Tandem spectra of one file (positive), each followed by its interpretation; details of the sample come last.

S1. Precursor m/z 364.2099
m/z 119.0849 [100] "C9H11+"; 329.1728 [53] "C20H25O4+ (H2O + NH3 lost)"; 95.0850 [44] "C7H11+"; 347.1836 [38] "C20H27O5+ (NH3 lost)"; 283.1678 [25] "C19H23O2+ (CH7NO3 lost)"; 301.1774 [23] "C19H25O3+ (CH5NO2 lost)"; 141.0902 [23] "C8H13O2+"; 269.1522 [19] "C18H21O2+ (C2H9NO3 lost)"; 241.1576 [15] "C17H21O+"; 123.0798 [14] "C8H11O+"; 287.1625 [11] "C18H23O3+ (C2H7NO2 lost)"; 173.0955 [10] "C12H13O+"; 161.0953 [10] "C11H13O+"; 135.0797 [9] "C9H11O+"; 251.1419 [9] "C18H19O+"; 223.1474 [8] "C17H19+"; 311.1616 [8] "C20H23O3+ (2 H2O + NH3 lost)"; 255.1728 [8] "C18H23O+"; 259.1681 [6] "C17H23O2+"; 171.1162 [6] "C13H15+"; 237.1623 [5] "C18H21+"; 265.1579 [5] "C19H21O+ (CH9NO4 lost)".
Annotation: C20H30NO5+; most likely C20H26O5 as [M+NH4]+. No structure assigned. Retention 431 s.

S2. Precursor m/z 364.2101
m/z 241.1576 [100] "C17H21O+"; 283.1676 [69] "C19H23O2+ (CH7NO3 lost)"; 329.1724 [62] "C20H25O4+ (H2O + NH3 lost)"; 255.1731 [61] "C18H23O+"; 347.1838 [37] "C20H27O5+ (NH3 lost)"; 213.1631 [35] "C16H21+"; 311.1624 [34] "C20H23O3+ (2 H2O + NH3 lost)"; 269.1521 [27] "C18H21O2+ (C2H9NO3 lost)"; 301.1764 [27]; 223.1467 [26] "C17H19+"; 171.1161 [23] "C13H15+"; 199.1106 [22] "C14H15O+"; 265.1572 [16] "C19H21O+ (CH9NO4 lost)"; 287.1631 [14] "C18H23O3+ (C2H7NO2 lost)"; 241.1207 [12]; 173.0950 [11] "C12H13O+"; 251.1419 [11] "C18H19O+"; 183.1160 [11] "C14H15+"; 119.0850 [11] "C9H11+"; 347.1472 [10]; 173.1317 [10] "C13H17+"; 107.0850 [10] "C8H11+".
Annotation: C20H30NO5+; most likely C20H26O5 as [M+NH4]+. No structure assigned. Retention 420 s.

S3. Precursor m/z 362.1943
m/z 345.1680 [100] "C20H25O5+ (NH3 lost)"; 327.1570 [48] "C20H23O4+ (H2O + NH3 lost)"; 299.1625 [33] "C19H23O3+ (CH5NO2 lost)"; 317.1729 [33] "C19H25O4+ (CH3NO lost)"; 309.1468 [31] "C20H21O3+ (2 H2O + NH3 lost)"; 191.1058 [24] "C12H15O2+"; 271.1682 [17] "C18H23O2+ (C2H5NO3 lost)"; 151.0746 [14] "C9H11O2+"; 281.1528 [10] "C19H21O2+ (CH7NO3 lost)"; 253.1581 [8] "C18H21O+"; 362.1962 [5] "precursor"; 225.1642 [5]; 205.1213 [5] "C13H17O2+"; 111.0433 [3]; 289.1768 [3]; 173.0952 [3]; 327.1929 [2]; 135.0796 [2]; 263.1411 [2]; 327.1226 [2]; 299.1290 [2]; 257.1523 [2].
Annotation: C20H28NO5+; most likely C20H24O5 as [M+NH4]+. No structure assigned. Retention 423 s.

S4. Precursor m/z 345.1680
m/z 161.0954 [100] "C11H13O+"; 299.1618 [91] "C19H23O3+ (CH2O2 lost)"; 330.1703 [84]; 327.1575 [47] "C20H23O4+ (H2O lost)"; 281.1521 [32] "C19H21O2+ (CH2O2 + H2O lost)"; 253.1568 [30] "C18H21O+ (C2H4O4 lost)"; 271.1672 [29] "C18H23O2+ (C2H2O3 lost)"; 193.0848 [27] "C11H13O3+"; 285.1437 [20]; 138.0366 [17]; 147.0795 [16] "C10H11O+"; 149.0952 [16] "C10H13O+"; 173.0955 [16] "C12H13O+"; 309.1451 [14]; 327.1201 [14]; 267.1001 [13] "C17H15O3+ (C3H10O2 lost)"; 213.1261 [12] "C15H17O+"; 93.0695 [12] "C7H9+"; 299.1305 [12]; 163.0741 [12] "C10H11O2+"; 105.0694 [12] "C8H9+"; 135.0798 [12] "C9H11O+".
Annotation: Composition C20H25O5+; not identified further. Retention 411 s.

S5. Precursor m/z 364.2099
m/z 301.1777 [100] "C19H25O3+ (CH5NO2 lost)"; 161.0955 [46] "C11H13O+"; 347.1841 [40] "C20H27O5+ (NH3 lost)"; 193.0849 [31] "C11H13O3+"; 283.1671 [29] "C19H23O2+ (CH7NO3 lost)"; 329.1721 [27] "C20H25O4+ (H2O + NH3 lost)"; 364.2146 [17] "precursor"; 173.1319 [15] "C13H17+"; 311.1620 [15] "C20H23O3+ (2 H2O + NH3 lost)"; 255.1743 [13] "C18H23O+"; 189.1265 [12] "C13H17O+"; 175.0748 [9] "C11H11O2+"; 149.0954 [8] "C10H13O+"; 165.0905 [8] "C10H13O2+"; 125.0956 [7] "C8H13O+"; 273.1471 [7] "C17H21O3+ (C3H9NO2 lost)"; 319.1888 [7] "C19H27O4+ (CH3NO lost)"; 347.1476 [6]; 301.1421 [6] "C18H21O4+ (C2H9NO lost)"; 283.1333 [5]; 329.1377 [4]; 227.1412 [4] "C16H19O+".
Annotation: C20H30NO5+; most likely C20H26O5 as [M+NH4]+. No structure assigned. Retention 437 s.

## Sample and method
Source given for the study: environmental samples
MS platform: Q Exactive
Run details: material: soil dissolved organic matter; method: C18 reverse phase, positive mode, Q Exactive; extract: solid phase extraction (PPL), methanol; setting: Amazon rain-forest soil
Data set: Soil DOM
Tags: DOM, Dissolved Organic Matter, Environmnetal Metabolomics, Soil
